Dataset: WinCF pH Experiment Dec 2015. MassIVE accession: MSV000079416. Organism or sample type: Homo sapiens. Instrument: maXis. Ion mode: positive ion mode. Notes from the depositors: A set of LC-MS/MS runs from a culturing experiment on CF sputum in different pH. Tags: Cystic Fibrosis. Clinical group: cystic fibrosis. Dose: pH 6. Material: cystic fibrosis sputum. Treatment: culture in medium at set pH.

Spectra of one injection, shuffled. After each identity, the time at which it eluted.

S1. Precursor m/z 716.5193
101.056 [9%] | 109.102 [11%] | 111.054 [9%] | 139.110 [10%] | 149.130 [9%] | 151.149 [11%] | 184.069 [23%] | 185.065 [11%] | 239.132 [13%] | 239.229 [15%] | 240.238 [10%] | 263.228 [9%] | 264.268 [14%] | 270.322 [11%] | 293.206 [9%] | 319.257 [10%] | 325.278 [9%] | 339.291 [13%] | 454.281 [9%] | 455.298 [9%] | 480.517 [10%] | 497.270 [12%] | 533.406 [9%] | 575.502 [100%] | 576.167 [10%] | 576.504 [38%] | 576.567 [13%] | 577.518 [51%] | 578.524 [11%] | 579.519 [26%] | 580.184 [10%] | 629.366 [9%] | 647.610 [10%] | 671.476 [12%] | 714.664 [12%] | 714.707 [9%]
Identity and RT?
Ion formula C39H75NO8P+; adduct and structure open. RT 10.6 min.
Peaks:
139.110 C9H15O+
264.268 C18H34N+
339.291 C24H37N+•
575.502 C37H67O4+ loss of C2H8NO4P
576.567 C38H74NO2+ loss of CHO6P
577.518 C37H69O4+ loss of C2H6NO4P

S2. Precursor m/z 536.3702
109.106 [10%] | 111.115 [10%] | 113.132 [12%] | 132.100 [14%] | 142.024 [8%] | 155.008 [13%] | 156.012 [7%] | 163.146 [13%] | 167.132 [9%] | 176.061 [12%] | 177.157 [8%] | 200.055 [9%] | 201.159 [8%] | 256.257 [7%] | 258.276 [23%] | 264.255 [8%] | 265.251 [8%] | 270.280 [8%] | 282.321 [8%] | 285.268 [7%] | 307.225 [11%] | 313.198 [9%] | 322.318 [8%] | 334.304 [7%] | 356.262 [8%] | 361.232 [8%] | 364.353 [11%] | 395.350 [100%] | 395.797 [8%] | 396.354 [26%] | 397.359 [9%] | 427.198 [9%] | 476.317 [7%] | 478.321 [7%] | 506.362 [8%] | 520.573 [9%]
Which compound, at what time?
lysophosphatidylethanolamine; LPE 22:1; C27H54NO7P; [M+H]+. RT 7.9 min.
Peaks:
111.115 C8H15+
113.132 C8H17+
265.251 C18H33O+
364.353 C24H46NO+ loss of C3H9O6P
395.350 C25H47O3+ loss of C2H8NO4P

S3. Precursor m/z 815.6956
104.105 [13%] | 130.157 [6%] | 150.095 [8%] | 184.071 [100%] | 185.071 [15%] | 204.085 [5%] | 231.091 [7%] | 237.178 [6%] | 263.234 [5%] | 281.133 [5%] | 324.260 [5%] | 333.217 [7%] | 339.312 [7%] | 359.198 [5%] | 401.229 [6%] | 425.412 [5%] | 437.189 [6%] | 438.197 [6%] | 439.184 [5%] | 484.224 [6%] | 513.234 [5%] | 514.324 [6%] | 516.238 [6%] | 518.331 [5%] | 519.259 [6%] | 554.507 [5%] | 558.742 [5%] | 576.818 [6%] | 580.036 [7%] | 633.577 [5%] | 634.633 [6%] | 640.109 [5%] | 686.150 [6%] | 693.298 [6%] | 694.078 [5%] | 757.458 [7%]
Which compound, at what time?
Lipid: SM 42:1;O2 (C47H95N2O6P, [M+H]+). RT 6.6 min.
Peaks:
263.234 C18H31O+
425.412 C31H53+

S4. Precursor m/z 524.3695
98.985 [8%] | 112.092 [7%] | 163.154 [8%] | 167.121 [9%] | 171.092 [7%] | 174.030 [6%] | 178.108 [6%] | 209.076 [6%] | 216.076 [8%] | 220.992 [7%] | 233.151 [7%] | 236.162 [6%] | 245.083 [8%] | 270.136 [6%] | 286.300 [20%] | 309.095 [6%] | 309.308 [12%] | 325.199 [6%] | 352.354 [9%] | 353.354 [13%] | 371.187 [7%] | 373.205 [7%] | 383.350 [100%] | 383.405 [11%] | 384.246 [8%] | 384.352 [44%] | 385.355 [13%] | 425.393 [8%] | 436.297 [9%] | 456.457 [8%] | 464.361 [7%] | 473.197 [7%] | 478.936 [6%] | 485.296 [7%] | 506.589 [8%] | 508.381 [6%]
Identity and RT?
[M+H]+ of LPE 21:0, C26H54NO7P (rule-based lipid annotation). RT 8.2 min.
Peaks:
98.985 H4O4P+
174.030 C6H9NO3P+
178.108 C7H16NO4+
236.162 C14H22NO2+
352.354 C23H46NO+ loss of C3H9O6P
383.350 C24H47O3+ loss of C2H8NO4P
436.297 C25H43NO3P+ loss of CH12O4

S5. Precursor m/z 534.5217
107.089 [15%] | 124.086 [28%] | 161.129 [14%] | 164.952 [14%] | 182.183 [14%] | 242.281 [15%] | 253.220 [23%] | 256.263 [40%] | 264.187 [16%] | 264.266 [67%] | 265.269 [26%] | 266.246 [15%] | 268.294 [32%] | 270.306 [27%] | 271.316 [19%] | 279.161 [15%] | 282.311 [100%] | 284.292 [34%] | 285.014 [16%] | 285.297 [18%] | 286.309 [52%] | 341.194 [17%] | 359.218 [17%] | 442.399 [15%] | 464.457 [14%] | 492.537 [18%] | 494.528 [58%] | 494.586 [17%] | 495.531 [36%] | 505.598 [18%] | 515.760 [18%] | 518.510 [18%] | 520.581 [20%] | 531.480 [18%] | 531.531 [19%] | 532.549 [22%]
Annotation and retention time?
Fragments are those of a ceramide. Mass fits Cer 18:1;O2/17:0, C35H69NO3, as [M+H-H2O]+. RT 12.0 min.
Peaks:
256.263 C16H34NO+
264.266 C18H34N+
266.246 C17H32NO+
286.309 C18H40NO+

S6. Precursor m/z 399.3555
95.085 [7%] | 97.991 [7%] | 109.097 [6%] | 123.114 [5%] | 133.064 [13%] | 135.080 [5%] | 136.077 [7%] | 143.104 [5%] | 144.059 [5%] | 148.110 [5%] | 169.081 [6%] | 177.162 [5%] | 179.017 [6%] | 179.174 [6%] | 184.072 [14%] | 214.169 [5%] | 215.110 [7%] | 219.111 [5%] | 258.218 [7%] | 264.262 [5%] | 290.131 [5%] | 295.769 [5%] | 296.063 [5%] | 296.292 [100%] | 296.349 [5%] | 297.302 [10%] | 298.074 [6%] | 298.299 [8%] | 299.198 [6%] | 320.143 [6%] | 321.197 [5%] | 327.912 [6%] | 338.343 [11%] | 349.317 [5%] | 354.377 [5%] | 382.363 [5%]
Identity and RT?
Likely formula C23H46N2O3 ([M+H]+, ion C23H47N2O3+). Likely class: Carboxylic acids and derivatives. RT 6.7 min.
Peaks:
95.085 C7H11+
133.064 C9H9O+
135.080 C9H11O+
177.162 C13H21+
296.292 C19H38NO+ loss of C4H9NO2
Chance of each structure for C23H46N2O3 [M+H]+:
pendecamaine, CCCCCCCCCCCCCCCC(=O)NCCC[N+](C)(C)CC(=O)[O-]: 0.49
something else: 0.51

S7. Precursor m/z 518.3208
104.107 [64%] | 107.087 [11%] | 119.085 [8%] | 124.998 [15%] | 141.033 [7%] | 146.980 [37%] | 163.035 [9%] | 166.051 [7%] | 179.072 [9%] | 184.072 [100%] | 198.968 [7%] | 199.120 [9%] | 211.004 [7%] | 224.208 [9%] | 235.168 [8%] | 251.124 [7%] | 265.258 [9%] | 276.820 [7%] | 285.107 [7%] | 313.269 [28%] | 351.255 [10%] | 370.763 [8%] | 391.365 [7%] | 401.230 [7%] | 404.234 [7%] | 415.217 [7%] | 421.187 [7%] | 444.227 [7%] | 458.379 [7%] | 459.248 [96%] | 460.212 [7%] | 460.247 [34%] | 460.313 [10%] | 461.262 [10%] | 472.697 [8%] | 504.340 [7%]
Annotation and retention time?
Ion formula C24H50NNaO7P+; adduct and structure open. Likely class: Glycerophospholipids. RT 6.8 min.
Peaks:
104.107 C5H14NO+
119.085 C9H11+
146.980 C2H5NaO4P+
235.168 C15H23O2+
285.107 C10H22O7P+
459.248 C21H41NaO7P+ loss of C3H9N
460.313 C22H48NNaO5P+ loss of C2H2O2
461.262 C21H43NaO7P+ loss of C3H7N

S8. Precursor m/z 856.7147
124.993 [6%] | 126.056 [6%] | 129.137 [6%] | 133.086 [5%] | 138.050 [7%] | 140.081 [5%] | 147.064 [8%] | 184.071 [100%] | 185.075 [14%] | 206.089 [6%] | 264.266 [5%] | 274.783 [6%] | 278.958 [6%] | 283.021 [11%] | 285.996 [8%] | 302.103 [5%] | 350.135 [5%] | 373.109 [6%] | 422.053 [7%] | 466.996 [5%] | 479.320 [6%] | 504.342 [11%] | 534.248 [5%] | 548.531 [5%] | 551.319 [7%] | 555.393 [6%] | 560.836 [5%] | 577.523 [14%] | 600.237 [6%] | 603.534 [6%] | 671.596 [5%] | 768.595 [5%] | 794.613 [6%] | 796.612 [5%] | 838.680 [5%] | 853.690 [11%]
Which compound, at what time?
Lipid: PC O-42:2 (C50H98NO7P, [M+H]+). RT 13.3 min.
Peaks:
147.064 C6H11O4+
264.266 C18H34N+
350.135 C14H25NO7P+
504.342 C26H51NO6P+
603.534 C39H71O4+
